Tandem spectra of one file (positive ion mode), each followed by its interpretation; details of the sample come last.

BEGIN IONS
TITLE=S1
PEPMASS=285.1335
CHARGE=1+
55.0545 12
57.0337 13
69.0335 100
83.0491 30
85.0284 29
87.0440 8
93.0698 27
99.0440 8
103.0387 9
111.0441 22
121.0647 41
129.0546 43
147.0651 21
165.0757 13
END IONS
Ion C14H21O6+, likely [M+H]+ of C14H20O6; structure open. Confidence 0.99. Elutes at 4.2 min.
Structure candidates for C14H20O6 [M+H]+, most likely first: Cc1ccc(C2OCC(O)C(C(O)C(O)CO)O2)cc1, p=11%; Cc1ccc(C2OC(CO)C(O)C(C(O)CO)O2)cc1, p=9%; OCC(O)C1OCc2ccccc2COC1C(O)CO, p=6%; something else, p=74%
Annotated peaks: m/z 55.0545 C4H7+; m/z 57.0337 C3H5O+; m/z 69.0335 C4H5O+; m/z 83.0491 C5H7O+; m/z 85.0284 C4H5O2+; m/z 87.0440 C4H7O2+ (loss of C10H14O4); m/z 93.0698 C7H9+ (loss of C7H12O6); m/z 99.0440 C5H7O2+ (loss of C9H14O4); m/z 103.0387 C4H7O3+ (loss of C10H14O3); m/z 111.0441 C6H7O2+ (loss of C8H14O4); m/z 121.0647 C8H9O+ (loss of C6H12O5); m/z 129.0546 C6H9O3+ (loss of C8H12O3); m/z 147.0651 C6H11O4+ (loss of C8H10O2); m/z 165.0757 C6H13O5+ (loss of C8H8O)

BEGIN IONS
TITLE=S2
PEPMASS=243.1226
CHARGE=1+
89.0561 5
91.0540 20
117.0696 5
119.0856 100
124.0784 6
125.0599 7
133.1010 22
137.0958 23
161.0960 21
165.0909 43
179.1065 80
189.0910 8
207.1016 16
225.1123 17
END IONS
Ion C12H19O5+, likely [M+H]+ of C12H18O5; structure open. Confidence 0.88. Elutes at 4.1 min.
Annotated peaks: m/z 91.0540 C7H7+ (loss of C5H12O5); m/z 117.0696 C9H9+ (loss of C3H10O5); m/z 119.0856 C9H11+ (loss of C3H8O5); m/z 125.0599 C7H9O2+ (loss of C5H10O3); m/z 133.1010 C10H13+ (loss of C2H6O5); m/z 137.0958 C9H13O+ (loss of C3H6O4); m/z 161.0960 C11H13O+ (loss of CH6O4); m/z 165.0909 C10H13O2+ (loss of C2H6O3); m/z 179.1065 C11H15O2+ (loss of CH2O2 + H2O); m/z 189.0910 C12H13O2+ (loss of 3 H2O); m/z 207.1016 C12H15O3+ (loss of 2 H2O); m/z 225.1123 C12H17O4+ (loss of H2O)

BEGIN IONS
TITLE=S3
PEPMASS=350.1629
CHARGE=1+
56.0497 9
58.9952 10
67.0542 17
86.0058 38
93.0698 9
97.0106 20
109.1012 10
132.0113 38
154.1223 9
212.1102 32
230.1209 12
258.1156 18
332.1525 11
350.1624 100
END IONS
Ion C15H28NO6S+, likely [M+H]+ of C15H27NO6S; structure open. Likely class: Carboxylic acids and derivatives. Confidence 0.90. Elutes at 4.0 min.
Structure candidates for C15H27NO6S [M+H]+, most likely first: O=C(CCCCCCCC1NC(C(=O)O)CS1)OCC(O)CO (in silico), p=22%; something else, p=78%
Annotated peaks: m/z 56.0497 C3H6N+; m/z 58.9952 C2H3S+; m/z 67.0542 C5H7+; m/z 86.0058 C3H4NS+; m/z 93.0698 C7H9+; m/z 97.0106 C5H5S+; m/z 109.1012 C8H13+; m/z 132.0113 C4H6NO2S+; m/z 154.1223 C9H16NO+ (loss of C6H12O5S); m/z 212.1102 C11H18NOS+ (loss of C4H10O5); m/z 230.1209 C11H20NO2S+ (loss of C4H8O4); m/z 258.1156 C12H20NO3S+ (loss of C3H8O3); m/z 332.1525 C15H26NO5S+ (loss of H2O); m/z 350.1624 C15H28NO6S+ (precursor)

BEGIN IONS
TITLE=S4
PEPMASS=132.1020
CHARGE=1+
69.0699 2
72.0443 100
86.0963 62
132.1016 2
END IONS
Ion C6H14NO2+, likely [M+H]+ of C6H13NO2; structure open. Confidence 0.94. Elutes at 4.1 min.
Annotated peaks: m/z 72.0443 C3H6NO+ (loss of C3H8O); m/z 86.0963 C5H12N+ (loss of CH2O2); m/z 132.1016 C6H14NO2+ (precursor)

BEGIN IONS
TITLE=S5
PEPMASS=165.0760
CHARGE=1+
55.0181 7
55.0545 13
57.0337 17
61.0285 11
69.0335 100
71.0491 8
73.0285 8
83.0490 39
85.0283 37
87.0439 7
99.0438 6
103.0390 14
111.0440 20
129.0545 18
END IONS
The ion is C6H13O5+. Likely class: Organooxygen compounds. Confidence 1.00. Elutes at 4.2 min.
Annotated peaks: m/z 55.0181 C3H3O+ (loss of C3H10O4); m/z 55.0545 C4H7+ (loss of C2H6O5); m/z 57.0337 C3H5O+ (loss of C3H8O4); m/z 61.0285 C2H5O2+ (loss of C4H8O3); m/z 69.0335 C4H5O+ (loss of C2H8O4); m/z 71.0491 C4H7O+ (loss of C2H6O4); m/z 73.0285 C3H5O2+ (loss of C3H8O3); m/z 83.0490 C5H7O+ (loss of CH6O4); m/z 85.0283 C4H5O2+ (loss of C2H8O3); m/z 87.0439 C4H7O2+ (loss of C2H6O3); m/z 99.0438 C5H7O2+ (loss of CH6O3); m/z 103.0390 C4H7O3+ (loss of C2H6O2); m/z 111.0440 C6H7O2+ (loss of 3 H2O); m/z 129.0545 C6H9O3+ (loss of 2 H2O)

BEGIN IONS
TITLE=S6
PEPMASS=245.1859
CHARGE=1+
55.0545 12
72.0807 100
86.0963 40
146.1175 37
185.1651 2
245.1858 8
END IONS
Ion C12H25N2O3+, likely [M+H]+ of C12H24N2O3; structure open. Likely class: Carboxylic acids and derivatives. Confidence 1.00. Elutes at 4.1 min.
Annotated peaks: m/z 55.0545 C4H7+ (loss of C8H18N2O3); m/z 72.0807 C4H10N+ (loss of C8H15NO3); m/z 86.0963 C5H12N+ (loss of C7H13NO3); m/z 146.1175 C7H16NO2+ (loss of C5H9NO); m/z 245.1858 C12H25N2O3+ (precursor)

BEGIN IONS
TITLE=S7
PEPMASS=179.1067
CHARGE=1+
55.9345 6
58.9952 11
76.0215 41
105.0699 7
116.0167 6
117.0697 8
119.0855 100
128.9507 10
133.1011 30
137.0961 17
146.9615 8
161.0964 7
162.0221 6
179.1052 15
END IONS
Ion C11H15O2+, likely [M+H]+ of C11H14O2; structure open. Confidence 0.93. Elutes at 4.1 min.
Annotated peaks: m/z 105.0699 C8H9+ (loss of C3H6O2); m/z 117.0697 C9H9+ (loss of C2H6O2); m/z 119.0855 C9H11+ (loss of C2H4O2); m/z 133.1011 C10H13+ (loss of CH2O2); m/z 137.0961 C9H13O+ (loss of C2H2O); m/z 161.0964 C11H13O+ (loss of H2O); m/z 179.1052 C11H15O2+ (precursor)

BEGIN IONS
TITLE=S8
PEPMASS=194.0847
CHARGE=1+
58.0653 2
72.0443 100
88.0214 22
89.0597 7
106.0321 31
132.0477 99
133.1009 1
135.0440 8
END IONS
Ion C7H16NO3S+, likely [M+H]+ of C7H15NO3S; structure open. Confidence 0.94. Elutes at 4.0 min.
Structure candidates for C7H15NO3S [M+H]+, most likely first: CN(C)C(=S)OCCOCCO (in silico), p=10%; CC(OCCO)SC(=O)N(C)C (in silico), p=3%; something else, p=87%
Annotated peaks: m/z 72.0443 C3H6NO+ (loss of C4H10O2S); m/z 88.0214 C3H6NS+ (loss of C4H10O3); m/z 89.0597 C4H9O2+ (loss of C3H7NOS); m/z 106.0321 C3H8NOS+ (loss of C4H8O2); m/z 132.0477 C5H10NOS+ (loss of C2H6O2)

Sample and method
Species: Mus musculus
MS platform: Q Exactive
Sample: extract: 70% methanol; material: ileum
Data set: BAAT knockout mouse metabolome
Tags: Mouse, bile acid, BAAT
